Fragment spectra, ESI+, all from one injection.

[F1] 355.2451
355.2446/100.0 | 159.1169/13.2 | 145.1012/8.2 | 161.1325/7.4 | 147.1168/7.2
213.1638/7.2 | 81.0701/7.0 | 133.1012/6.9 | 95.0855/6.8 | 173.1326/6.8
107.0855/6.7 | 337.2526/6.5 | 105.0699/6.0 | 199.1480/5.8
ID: Best formula C18H36O5 as [M+Na]+; not identified further. Elutes at 275 s.
Peak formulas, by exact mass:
355.2446 C18H36NaO5+ (precursor)
213.1638 C16H21+
199.1480 C15H19+
173.1326 C13H17+
161.1325 C12H17+
159.1169 C12H15+
147.1168 C11H15+
145.1012 C11H13+
133.1012 C10H13+
107.0855 C8H11+
105.0699 C8H9+
95.0855 C7H11+
81.0701 C6H9+

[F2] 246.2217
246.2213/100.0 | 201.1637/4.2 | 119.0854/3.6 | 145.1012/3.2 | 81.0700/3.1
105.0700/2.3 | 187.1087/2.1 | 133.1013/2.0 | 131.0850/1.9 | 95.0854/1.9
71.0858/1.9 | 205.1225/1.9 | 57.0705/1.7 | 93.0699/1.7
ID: Composition C17H28N+; not identified further. Estimated probability 0.97. Elutes at 277 s.
Peak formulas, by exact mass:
246.2213 C17H28N+ (precursor)
201.1637 C15H21+ (C2H7N lost)
145.1012 C11H13+
133.1013 C10H13+
131.0850 C10H11+
119.0854 C9H11+
105.0700 C8H9+
95.0854 C7H11+
93.0699 C7H9+
81.0700 C6H9+
71.0858 C5H11+
57.0705 C4H9+

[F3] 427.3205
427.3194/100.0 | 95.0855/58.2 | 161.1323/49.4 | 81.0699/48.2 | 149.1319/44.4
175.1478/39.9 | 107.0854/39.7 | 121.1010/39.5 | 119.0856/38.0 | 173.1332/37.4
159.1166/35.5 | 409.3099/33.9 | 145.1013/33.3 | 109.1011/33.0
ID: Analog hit: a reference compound | CC1(C(=O)O)CCC2(C)CCC3(C)C(=C2C1)CC(=O)C1C2(C)CCC(=O)C(C)(C)C2CCC13C | [M+H]+ | delta -42.0106 | -C2H2O. Ion C28H43O3+, neutral C28H42O3. Treat the relationship as a lead only. Elutes at 302 s.
Peak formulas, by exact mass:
427.3194 C28H43O3+ (precursor)
409.3099 C28H41O2+ (H2O lost)
175.1478 C13H19+
173.1332 C13H17+
161.1323 C12H17+
159.1166 C12H15+
149.1319 C11H17+
145.1013 C11H13+
121.1010 C9H13+
119.0856 C9H11+
109.1011 C8H13+
107.0854 C8H11+
95.0855 C7H11+
81.0699 C6H9+

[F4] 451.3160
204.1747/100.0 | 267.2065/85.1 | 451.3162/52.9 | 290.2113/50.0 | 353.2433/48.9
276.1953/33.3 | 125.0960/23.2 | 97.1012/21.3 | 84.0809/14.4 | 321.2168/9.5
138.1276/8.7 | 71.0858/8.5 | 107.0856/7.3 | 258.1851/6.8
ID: Ion C25H43N2O5+, likely [M+H]+ of C25H42N2O5; structure open. Estimated probability 0.74. Elutes at 329 s.
Peak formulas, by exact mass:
451.3162 C25H43N2O5+ (precursor)
353.2433 C19H33N2O4+ (C6H10O lost)
321.2168 C18H29N2O3+
290.2113 C18H28NO2+
276.1953 C17H26NO2+
267.2065 C15H27N2O2+
258.1851 C17H24NO+
204.1747 C14H22N+
138.1276 C9H16N+
125.0960 C8H13O+
107.0856 C8H11+
97.1012 C7H13+
84.0809 C5H10N+
71.0858 C5H11+

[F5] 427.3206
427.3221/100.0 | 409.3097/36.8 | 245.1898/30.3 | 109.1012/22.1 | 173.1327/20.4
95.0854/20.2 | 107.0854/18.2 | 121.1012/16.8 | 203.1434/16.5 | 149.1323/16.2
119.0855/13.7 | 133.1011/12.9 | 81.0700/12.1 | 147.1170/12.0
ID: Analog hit: Asiatic Acid | CC1CCC2(C(=O)O)CCC3(C)C(=CCC4C5(C)CC(O)C(O)C(C)(CO)C5CCC43C)C2C1C | [M+H-H2O]+ | delta -44.0262 | -C2H4O. Ion formula C28H43O3+. The link is tentative. Elutes at 377 s.
Peak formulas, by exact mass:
427.3221 C28H43O3+ (precursor)
409.3097 C28H41O2+ (H2O lost)
203.1434 C14H19O+
173.1327 C13H17+
149.1323 C11H17+
147.1170 C11H15+
133.1011 C10H13+
121.1012 C9H13+
119.0855 C9H11+
109.1012 C8H13+
107.0854 C8H11+
95.0854 C7H11+
81.0700 C6H9+

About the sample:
Sample origin: Mus musculus
Mass spectrometer: Q Exactive
Run details: method: C18 reverse phase, positive mode, Q Exactive; extract: methanol-water (1:1); time: necropsy; strain: C57BL/6N; sleep: sleep deprivation; material: stool; latitude and longitude as deposited: 42.06 N, 87.67 W; treatment: MV
Study: ONR Primary - Stool
